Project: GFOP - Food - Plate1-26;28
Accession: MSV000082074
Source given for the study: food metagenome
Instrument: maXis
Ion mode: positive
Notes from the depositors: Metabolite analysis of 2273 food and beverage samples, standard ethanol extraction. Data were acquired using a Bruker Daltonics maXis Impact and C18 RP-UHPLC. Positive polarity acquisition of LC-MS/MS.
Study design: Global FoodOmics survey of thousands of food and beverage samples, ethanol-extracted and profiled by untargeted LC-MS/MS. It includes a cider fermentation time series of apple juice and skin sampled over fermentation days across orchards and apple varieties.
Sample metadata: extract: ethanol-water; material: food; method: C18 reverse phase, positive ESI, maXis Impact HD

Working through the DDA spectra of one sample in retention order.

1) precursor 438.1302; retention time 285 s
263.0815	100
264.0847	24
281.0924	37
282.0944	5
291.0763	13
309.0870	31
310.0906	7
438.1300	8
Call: Ion C22H20N3O7+, likely [M+H]+ of C22H19N3O7; structure open. Likely class: Carboxylic acids and derivatives.
Peak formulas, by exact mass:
  438.1300: C22H20N3O7+ precursor
  309.0870: C17H13N2O4+
  291.0763: C17H11N2O3+
  281.0924: C16H13N2O3+
  263.0815: C16H11N2O2+
Chance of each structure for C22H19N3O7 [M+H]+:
  O=C(O)CCC(NC(=O)c1cc2c([nH]c3ccccc32)c(-c2ccc(CO)o2)n1)C(=O)O (in silico), p=21%
  none of these, p=79%

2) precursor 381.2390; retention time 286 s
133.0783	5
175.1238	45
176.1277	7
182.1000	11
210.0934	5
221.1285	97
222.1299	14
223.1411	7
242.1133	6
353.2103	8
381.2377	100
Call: No annotation.

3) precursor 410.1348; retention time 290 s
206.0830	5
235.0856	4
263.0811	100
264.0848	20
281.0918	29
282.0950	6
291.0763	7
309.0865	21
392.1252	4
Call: Ion C21H20N3O6+, likely [M+H]+ of C21H19N3O6; structure open.
Peak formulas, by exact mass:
  392.1252: C21H18N3O5+ (H2O lost)
  309.0865: C17H13N2O4+
  291.0763: C17H11N2O3+
  281.0918: C16H13N2O3+
  263.0811: C16H11N2O2+
Chance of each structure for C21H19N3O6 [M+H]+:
  CC(O)C(NC(=O)c1cc2c([nH]c3ccccc32)c(-c2ccc(CO)o2)n1)C(=O)O (in silico), p=16%
  none of these, p=84%

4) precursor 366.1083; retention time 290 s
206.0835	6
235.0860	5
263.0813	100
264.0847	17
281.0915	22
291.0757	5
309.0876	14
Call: Ion C19H16N3O5+, likely [M+H]+ of C19H15N3O5; structure open.
Peak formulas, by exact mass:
  309.0876: C17H13N2O4+ (C2H3NO lost)
  281.0915: C16H13N2O3+ (C3H3NO2 lost)
  263.0813: C16H11N2O2+
  235.0860: C15H11N2O+
Chance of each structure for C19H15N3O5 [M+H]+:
  O=C(O)CNC(=O)c1cc2c([nH]c3ccccc32)c(-c2ccc(CO)o2)n1 (in silico), p=18%
  none of these, p=82%

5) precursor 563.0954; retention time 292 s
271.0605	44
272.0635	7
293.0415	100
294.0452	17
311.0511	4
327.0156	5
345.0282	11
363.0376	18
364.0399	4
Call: Ion formula C30H20NaO10+; adduct and structure open.
Peak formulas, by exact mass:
  293.0415: C15H10NaO5+
  271.0605: C15H11O5+

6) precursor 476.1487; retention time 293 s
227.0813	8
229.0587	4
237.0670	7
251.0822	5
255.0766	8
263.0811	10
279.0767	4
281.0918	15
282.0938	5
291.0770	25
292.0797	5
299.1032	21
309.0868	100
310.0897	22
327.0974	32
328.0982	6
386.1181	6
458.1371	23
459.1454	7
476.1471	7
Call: Ion C22H26N3O7S+, likely [M+H]+ of C22H25N3O7S; structure open.
Peak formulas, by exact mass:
  476.1471: C22H26N3O7S+ precursor
  386.1181: C19H20N3O4S+ (C3H6O3 lost)
  327.0974: C17H15N2O5+
  309.0868: C17H13N2O4+
  299.1032: C16H15N2O4+
  291.0770: C17H11N2O3+
  281.0918: C16H13N2O3+
  279.0767: C16H11N2O3+
  263.0811: C16H11N2O2+
  255.0766: C14H11N2O3+
  251.0822: C15H11N2O2+
  227.0813: C13H11N2O2+

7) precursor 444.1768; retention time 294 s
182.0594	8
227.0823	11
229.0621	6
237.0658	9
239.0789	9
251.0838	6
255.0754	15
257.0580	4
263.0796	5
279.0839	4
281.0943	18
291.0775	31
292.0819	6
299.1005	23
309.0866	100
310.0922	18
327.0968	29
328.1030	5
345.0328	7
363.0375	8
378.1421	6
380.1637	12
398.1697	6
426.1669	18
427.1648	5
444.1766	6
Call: Ion C22H26N3O7+, likely [M+H]+ of C22H25N3O7; structure open.
Peak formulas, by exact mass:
  444.1766: C22H26N3O7+ precursor
  426.1669: C22H24N3O6+ (H2O lost)
  309.0866: C17H13N2O4+
  299.1005: C13H17NO7+•
  281.0943: C19H11N3+•
  237.0658: C14H9N2O2+
  229.0621: C12H9N2O3+
  227.0823: C13H11N2O2+
  182.0594: C12H8NO+

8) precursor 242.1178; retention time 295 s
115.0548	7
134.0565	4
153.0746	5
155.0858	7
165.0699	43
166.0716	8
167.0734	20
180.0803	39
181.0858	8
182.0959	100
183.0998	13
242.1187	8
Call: Ion C15H16NO2+, likely [M+H]+ of C15H15NO2; structure open.
Peak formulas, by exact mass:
  242.1187: C15H16NO2+ precursor
  182.0959: C13H12N+ (C2H4O2 lost)
  180.0803: C13H10N+ (C2H6O2 lost)
  167.0734: C12H9N+•
  165.0699: C13H9+ (C2H7NO2 lost)
  155.0858: C12H11+ (C3H5NO2 lost)
  115.0548: C9H7+

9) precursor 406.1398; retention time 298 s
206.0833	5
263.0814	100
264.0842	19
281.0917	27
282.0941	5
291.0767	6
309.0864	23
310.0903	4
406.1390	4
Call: Ion C22H20N3O5+, likely [M+H]+ of C22H19N3O5; structure open.
Peak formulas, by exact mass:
  406.1390: C22H20N3O5+ precursor
  291.0767: C17H11N2O3+
  281.0917: C16H13N2O3+
  263.0814: C16H11N2O2+
Chance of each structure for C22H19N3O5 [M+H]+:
  O=C(O)C1CCCN1C(=O)c1cc2c([nH]c3ccccc32)c(-c2ccc(CO)o2)n1 (in silico), p=21%
  none of these, p=79%

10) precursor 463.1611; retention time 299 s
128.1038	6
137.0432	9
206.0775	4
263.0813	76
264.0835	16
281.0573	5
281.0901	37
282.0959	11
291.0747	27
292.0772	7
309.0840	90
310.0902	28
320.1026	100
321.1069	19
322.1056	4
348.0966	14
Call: Ion C24H23N4O6+, likely [M+H]+ of C24H22N4O6; structure open.
Peak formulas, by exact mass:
  320.1026: C18H14N3O3+
  309.0840: C12H13N4O6+
  291.0747: C14H13NO6+•
  281.0901: C13H15NO6+•
  263.0813: C16H11N2O2+
  206.0775: C6H12N3O5+
Chance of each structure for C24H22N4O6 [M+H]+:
  O=C(NCC(=O)N1CCCC1C(=O)O)c1cc2c([nH]c3ccccc32)c(-c2ccc(CO)o2)n1 (in silico), p=20%
  none of these, p=80%

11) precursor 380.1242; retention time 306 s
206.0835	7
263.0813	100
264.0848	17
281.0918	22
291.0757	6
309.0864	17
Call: Ion C20H18N3O5+, likely [M+H]+ of C20H17N3O5; structure open.
Peak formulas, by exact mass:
  281.0918: C16H13N2O3+ (C4H5NO2 lost)
  263.0813: C16H11N2O2+
Chance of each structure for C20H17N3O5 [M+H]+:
  CC(NC(=O)c1cc2c([nH]c3ccccc32)c(-c2ccc(CO)o2)n1)C(=O)O (in silico), p=20%
  none of these, p=80%

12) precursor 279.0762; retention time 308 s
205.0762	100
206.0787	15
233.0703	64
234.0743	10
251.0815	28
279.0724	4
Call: Ion C16H11N2O3+, likely [M+H]+ of C16H10N2O3; structure open.
Peak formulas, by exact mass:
  251.0815: C15H11N2O2+ (CO lost)
  205.0762: C14H9N2+ (C2H2O3 lost)
Chance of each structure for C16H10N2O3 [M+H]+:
  1-(furan-3-yl)-9H-pyrido[3,4-b]indole-3-carboxylic acid, O=C(O)c1cc2c([nH]c3ccccc32)c(-c2ccoc2)n1, p=17%
  Dehydroxymethylflazine, O=C(O)c1cc2c([nH]c3ccccc32)c(-c2ccco2)n1, p=15%
  none of these, p=68%

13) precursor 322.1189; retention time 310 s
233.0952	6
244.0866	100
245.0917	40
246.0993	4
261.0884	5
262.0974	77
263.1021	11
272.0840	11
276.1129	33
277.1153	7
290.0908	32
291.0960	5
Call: Ion C18H16N3O3+, likely [M+H]+ of C18H15N3O3; structure open.
Peak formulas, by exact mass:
  276.1129: C17H14N3O+ (CH2O2 lost)
  262.0974: C16H12N3O+ (C2H4O2 lost)
  244.0866: C16H10N3+ (C2H6O3 lost)

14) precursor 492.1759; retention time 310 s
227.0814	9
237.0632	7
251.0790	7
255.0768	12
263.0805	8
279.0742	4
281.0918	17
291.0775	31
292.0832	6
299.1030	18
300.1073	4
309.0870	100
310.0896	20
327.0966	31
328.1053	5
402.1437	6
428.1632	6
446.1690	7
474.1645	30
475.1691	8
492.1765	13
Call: Ion C26H26N3O7+, likely [M+H]+ of C26H25N3O7; structure open. Likely class: Carboxylic acids and derivatives.
Peak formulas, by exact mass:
  492.1765: C26H26N3O7+ precursor
  309.0870: C17H13N2O4+
  299.1030: C16H15N2O4+
  291.0775: C17H11N2O3+
  281.0918: C16H13N2O3+
  255.0768: C14H11N2O3+
  227.0814: C13H11N2O2+

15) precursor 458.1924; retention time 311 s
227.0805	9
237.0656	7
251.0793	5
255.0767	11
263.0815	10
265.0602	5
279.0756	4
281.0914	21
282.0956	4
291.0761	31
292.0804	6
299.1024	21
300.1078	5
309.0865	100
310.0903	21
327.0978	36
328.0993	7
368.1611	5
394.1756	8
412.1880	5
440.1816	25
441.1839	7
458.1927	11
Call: Ion C23H28N3O7+, likely [M+H]+ of C23H27N3O7; structure open.
Peak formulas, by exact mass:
  458.1927: C23H28N3O7+ precursor
  440.1816: C23H26N3O6+ (H2O lost)
  412.1880: C22H26N3O5+ (CH2O2 lost)
  394.1756: C22H24N3O4+ (CH2O2 + H2O lost)
  368.1611: C20H22N3O4+ (C3H6O3 lost)
  327.0978: C17H15N2O5+
  309.0865: C17H13N2O4+
  299.1024: C16H15N2O4+
  265.0602: C15H9N2O3+
  263.0815: C16H11N2O2+
  255.0767: C14H11N2O3+
  237.0656: C14H9N2O2+

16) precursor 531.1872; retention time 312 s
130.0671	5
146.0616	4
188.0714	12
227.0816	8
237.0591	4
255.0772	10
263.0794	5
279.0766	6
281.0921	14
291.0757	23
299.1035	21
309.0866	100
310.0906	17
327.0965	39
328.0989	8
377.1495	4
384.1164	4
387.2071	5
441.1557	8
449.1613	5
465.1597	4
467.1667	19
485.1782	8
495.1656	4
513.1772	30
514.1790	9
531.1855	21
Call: Ion C28H27N4O7+, likely [M+H]+ of C28H26N4O7; structure open.
Peak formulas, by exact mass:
  531.1855: C28H27N4O7+ precursor
  513.1772: C28H25N4O6+ (H2O lost)
  495.1656: C28H23N4O5+ (2 H2O lost)
  441.1557: C25H21N4O4+ (C3H6O3 lost)
  387.2071: C25H27N2O2+
  377.1495: C22H21N2O4+
  309.0866: C17H13N2O4+
  299.1035: C16H15N2O4+
  281.0921: C16H13N2O3+
  279.0766: C16H11N2O3+
  255.0772: C14H11N2O3+
  227.0816: C13H11N2O2+
  188.0714: C11H10NO2+

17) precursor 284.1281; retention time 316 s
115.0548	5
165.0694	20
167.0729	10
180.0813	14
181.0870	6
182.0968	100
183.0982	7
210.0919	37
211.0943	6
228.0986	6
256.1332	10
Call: Ion C17H18NO3+, likely [M+H]+ of C17H17NO3; structure open.
Peak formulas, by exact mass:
  256.1332: C16H18NO2+ (CO lost)
  210.0919: C14H12NO+ (C3H6O2 lost)
  182.0968: C13H12N+
  180.0813: C13H10N+
  167.0729: C12H9N+•
  165.0694: C13H9+
  115.0548: C9H7+

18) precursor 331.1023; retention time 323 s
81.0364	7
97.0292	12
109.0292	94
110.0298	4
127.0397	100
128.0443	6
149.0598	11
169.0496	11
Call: Ion formula C14H19O9+; adduct and structure open. Likely class: Carboxylic acids and derivatives.
Peak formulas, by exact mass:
  169.0496: C8H9O4+
  149.0598: C9H9O2+
  127.0397: C6H7O3+
  109.0292: C6H5O2+
  97.0292: C5H5O2+
Chance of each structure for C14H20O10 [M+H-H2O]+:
  CC(=O)OCC1OC(O)C(OC(C)=O)C(OC(C)=O)C1OC(C)=O, p=18%
  none of these, p=82%

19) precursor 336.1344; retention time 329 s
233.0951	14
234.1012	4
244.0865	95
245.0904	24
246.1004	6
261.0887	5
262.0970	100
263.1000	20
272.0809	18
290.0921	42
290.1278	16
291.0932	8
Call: Ion C19H18N3O3+, likely [M+H]+ of C19H17N3O3; structure open.
Peak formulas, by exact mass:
  290.0921: C17H12N3O2+ (C2H6O lost)
  262.0970: C16H12N3O+ (C3H6O2 lost)
  244.0865: C16H10N3+ (C3H8O3 lost)
  233.0951: C15H11N3+•

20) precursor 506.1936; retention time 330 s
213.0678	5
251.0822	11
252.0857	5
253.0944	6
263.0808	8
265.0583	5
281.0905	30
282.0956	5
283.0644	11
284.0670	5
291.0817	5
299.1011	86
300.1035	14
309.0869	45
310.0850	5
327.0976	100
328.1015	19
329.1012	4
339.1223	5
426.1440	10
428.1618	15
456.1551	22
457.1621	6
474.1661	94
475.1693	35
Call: No confident match or formula.

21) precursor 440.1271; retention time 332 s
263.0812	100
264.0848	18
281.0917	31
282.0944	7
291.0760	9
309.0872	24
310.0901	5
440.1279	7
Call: Ion C22H22N3O5S+, likely [M+H]+ of C22H21N3O5S; structure open.
Peak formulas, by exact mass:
  440.1279: C22H22N3O5S+ precursor
  309.0872: C17H13N2O4+
  291.0760: C17H11N2O3+
  281.0917: C16H13N2O3+
  263.0812: C16H11N2O2+
Chance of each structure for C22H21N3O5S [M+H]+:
  CSCCC(NC(=O)c1cc2c([nH]c3ccccc32)c(-c2ccc(CO)o2)n1)C(=O)O (in silico), p=22%
  none of these, p=78%

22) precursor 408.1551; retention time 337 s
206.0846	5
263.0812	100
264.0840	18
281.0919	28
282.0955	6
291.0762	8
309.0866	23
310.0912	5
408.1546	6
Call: Ion C22H22N3O5+, likely [M+H]+ of C22H21N3O5; structure open.
Peak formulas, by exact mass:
  408.1546: C22H22N3O5+ precursor
  309.0866: C17H13N2O4+ (C5H9NO lost)
  291.0762: C17H11N2O3+
  281.0919: C16H13N2O3+
  263.0812: C16H11N2O2+
Chance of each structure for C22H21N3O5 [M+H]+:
  CC(C)C(NC(=O)c1cc2c([nH]c3ccccc32)c(-c2ccc(CO)o2)n1)C(=O)O (in silico), p=23%
  none of these, p=77%
